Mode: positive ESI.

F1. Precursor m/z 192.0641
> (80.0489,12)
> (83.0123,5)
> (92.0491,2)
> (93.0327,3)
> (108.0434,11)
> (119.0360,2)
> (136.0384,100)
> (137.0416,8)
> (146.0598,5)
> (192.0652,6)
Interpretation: Ion C10H10NO3+, likely [M+H]+ of C10H9NO3; structure open. Estimated probability 0.87. It comes off at 333 s.
Peak formulas, by exact mass: 80.0489 C5H6N+; 83.0123 C4H3O2+; 108.0434 C6H6NO+ loss of C4H4O2; 136.0384 C7H6NO2+ loss of C3H4O; 146.0598 C9H8NO+ loss of CH2O2; 192.0652 C10H10NO3+ precursor

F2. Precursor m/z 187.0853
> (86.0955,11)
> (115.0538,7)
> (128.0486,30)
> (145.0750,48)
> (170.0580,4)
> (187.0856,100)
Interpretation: Tentative composition C11H11N2O+. Estimated probability 0.63. It comes off at 337 s.
Peak formulas, by exact mass: 115.0538 C9H7+ loss of C2H4N2O; 128.0486 C9H6N+ loss of C2H5NO; 145.0750 C9H9N2+ loss of C2H2O; 170.0580 C11H8NO+ loss of NH3; 187.0856 C11H11N2O+ precursor

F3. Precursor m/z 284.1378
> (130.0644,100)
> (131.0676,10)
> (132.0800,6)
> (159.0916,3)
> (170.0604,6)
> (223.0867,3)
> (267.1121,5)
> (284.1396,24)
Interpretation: [M+H]+ of cyclo(L-Trp-L-Pro) (C16H17N3O2); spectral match. O=C1NC(Cc2c[nH]c3ccccc23)C(=O)N2CCCC12 A positional isomer or stereoisomer could give the same spectrum. Belongs to Carboxylic acids and derivatives. It comes off at 286 s.
Peak formulas, by exact mass: 130.0644 C9H8N+ indolylmethyl (quinolinium); 132.0800 C9H10N+; 159.0916 C10H11N2+ tryptophan immonium; 284.1396 C16H18N3O2+ precursor

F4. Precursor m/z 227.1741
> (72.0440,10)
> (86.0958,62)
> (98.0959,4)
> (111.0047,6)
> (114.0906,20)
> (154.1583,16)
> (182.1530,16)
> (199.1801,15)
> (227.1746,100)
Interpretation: Composition C12H23N2O2+; not identified further. Likely class: Carboxylic acids and derivatives. Estimated probability 1.00. It comes off at 350 s.
Peak formulas, by exact mass: 72.0440 C3H6NO+; 86.0958 C5H12N+; 98.0959 C6H12N+; 114.0906 C6H12NO+; 154.1583 C10H20N+ loss of C2H3NO2; 182.1530 C11H20NO+ loss of CH3NO; 199.1801 C11H23N2O+ loss of CO; 227.1746 C12H23N2O2+ precursor

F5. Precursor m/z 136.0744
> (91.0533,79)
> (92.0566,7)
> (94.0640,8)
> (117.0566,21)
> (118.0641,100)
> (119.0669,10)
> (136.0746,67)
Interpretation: Composition C8H10NO+; not identified further. Likely class: Organooxygen compounds. Estimated probability 1.00. It comes off at 293 s.
Peak formulas, by exact mass: 91.0533 C7H7+ loss of CH3NO; 94.0640 C6H8N+ loss of C2H2O; 117.0566 C8H7N+•; 118.0641 C8H8N+ loss of H2O; 136.0746 C8H10NO+ precursor

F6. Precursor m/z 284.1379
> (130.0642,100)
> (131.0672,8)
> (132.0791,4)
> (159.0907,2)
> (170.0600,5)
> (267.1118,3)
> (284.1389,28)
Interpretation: Putatively cyclo(L-Trp-L-Pro) (C16H17N3O2, [M+H]+): O=C1NC(Cc2c[nH]c3ccccc23)C(=O)N2CCCC12 Stereochemistry is not determined. Class: Organic acids and derivatives > Carboxylic acids and derivatives. It comes off at 285 s.
Peak formulas, by exact mass: 130.0642 C9H8N+ indolylmethyl (quinolinium); 132.0791 C9H10N+; 159.0907 C10H11N2+ tryptophan immonium; 170.0600 C11H8NO+; 284.1389 C16H18N3O2+ precursor

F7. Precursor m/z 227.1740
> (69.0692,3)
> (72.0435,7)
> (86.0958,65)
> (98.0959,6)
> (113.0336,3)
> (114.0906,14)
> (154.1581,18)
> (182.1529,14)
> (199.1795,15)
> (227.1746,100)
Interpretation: Composition C12H23N2O2+; not identified further. Likely class: Carboxylic acids and derivatives. Estimated probability 1.00. It comes off at 349 s.
Peak formulas, by exact mass: 69.0692 C5H9+; 72.0435 C3H6NO+; 86.0958 C5H12N+; 98.0959 C6H12N+; 113.0336 C4H5N2O2+; 114.0906 C6H12NO+; 154.1581 C10H20N+ loss of C2H3NO2; 182.1529 C11H20NO+ loss of CH3NO; 199.1795 C11H23N2O+ loss of CO; 227.1746 C12H23N2O2+ precursor

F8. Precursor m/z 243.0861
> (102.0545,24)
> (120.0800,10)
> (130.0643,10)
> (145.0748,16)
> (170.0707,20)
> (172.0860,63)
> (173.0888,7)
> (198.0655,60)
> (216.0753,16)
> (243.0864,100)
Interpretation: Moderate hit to lumichrome, c1c(C)c(C)cc2nc3[nH]c(=O)[nH]c(=O)c3nc12; C12H10N4O2 as [M+H]+. The formula is firmer than the structure. Belongs to Organoheterocyclic compounds / Pteridines and derivatives. It comes off at 321 s.
Peak formulas, by exact mass: 130.0643 C9H8N+; 145.0748 C9H9N2+ loss of C3H2N2O2; 170.0707 C10H8N3+ loss of C2H3NO2; 172.0860 C10H10N3+ loss of C2HNO2; 198.0655 C11H8N3O+ loss of CH3NO; 216.0753 C11H10N3O2+ loss of HCN; 243.0864 C12H11N4O2+ precursor

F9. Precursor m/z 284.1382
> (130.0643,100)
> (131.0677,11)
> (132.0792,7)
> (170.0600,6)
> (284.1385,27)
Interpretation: [M+H]+ of C16H17N3O2: cyclo(L-Trp-L-Pro), O=C1NC(Cc2c[nH]c3ccccc23)C(=O)N2CCCC12, or an isomer much like it. Likely class: Carboxylic acids and derivatives. Estimated probability 0.98. It comes off at 304 s.
Possible structures for C16H17N3O2 [M+H]+ (probability): cyclo(L-Trp-L-Pro), O=C1NC(Cc2c[nH]c3ccccc23)C(=O)N2CCCC12 (0.98); other (0.02)
Peak formulas, by exact mass: 130.0643 C9H8N+; 132.0792 C9H10N+; 170.0600 C11H8NO+; 284.1385 C16H18N3O2+ precursor

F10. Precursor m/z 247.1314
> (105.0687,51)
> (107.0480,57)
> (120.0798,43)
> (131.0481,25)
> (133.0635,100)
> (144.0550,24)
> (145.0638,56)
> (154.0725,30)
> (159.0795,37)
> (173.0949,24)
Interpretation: Precursor ion composition C15H19O3+; no structure assigned. It comes off at 359 s.
Peak formulas, by exact mass: 105.0687 C8H9+; 107.0480 C7H7O+; 131.0481 C9H7O+; 133.0635 C9H9O+; 144.0550 C10H8O+•; 145.0638 C10H9O+; 159.0795 C11H11O+ loss of C4H8O2; 173.0949 C12H13O+ loss of C3H6O2

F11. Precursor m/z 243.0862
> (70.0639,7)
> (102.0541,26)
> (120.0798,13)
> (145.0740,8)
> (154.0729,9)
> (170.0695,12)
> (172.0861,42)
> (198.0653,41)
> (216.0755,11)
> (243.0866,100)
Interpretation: Formula C12H10N4O2, ion [M+H]+. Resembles lumichrome (Cc1cc2nc3[nH]c(=O)[nH]c(=O)c3nc2cc1C) but not peak for peak; possibly an isomer. (Pteridines and derivatives). It comes off at 324 s.
Peak formulas, by exact mass: 145.0740 C9H9N2+ loss of C3H2N2O2; 170.0695 C10H8N3+ loss of C2H3NO2; 172.0861 C10H10N3+ loss of C2HNO2; 198.0653 C11H8N3O+ loss of CH3NO; 216.0755 C11H10N3O2+ loss of HCN; 243.0866 C12H11N4O2+ precursor

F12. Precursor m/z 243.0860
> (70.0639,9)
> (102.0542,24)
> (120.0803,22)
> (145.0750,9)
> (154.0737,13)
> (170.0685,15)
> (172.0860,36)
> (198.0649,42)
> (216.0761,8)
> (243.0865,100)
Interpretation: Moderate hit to lumichrome, n1c2cc(C)c(C)cc2nc2[nH]c(=O)[nH]c(=O)c12; C12H10N4O2 as [M+H]+. The formula is firmer than the structure. Class: Pteridines and derivatives. It comes off at 315 s.
Peak formulas, by exact mass: 145.0750 C9H9N2+ loss of C3H2N2O2; 172.0860 C10H10N3+ loss of C2HNO2; 198.0649 C11H8N3O+ loss of CH3NO; 216.0761 C11H10N3O2+ loss of HCN; 243.0865 C12H11N4O2+ precursor

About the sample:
Source: Burkholderia
Instrument: impact
Time: 48 h
Strain: Burkholderia thailandensis E264
Extract: ethyl acetate
Medium: LB
Dataset: Burkholderia trimethoprim LB
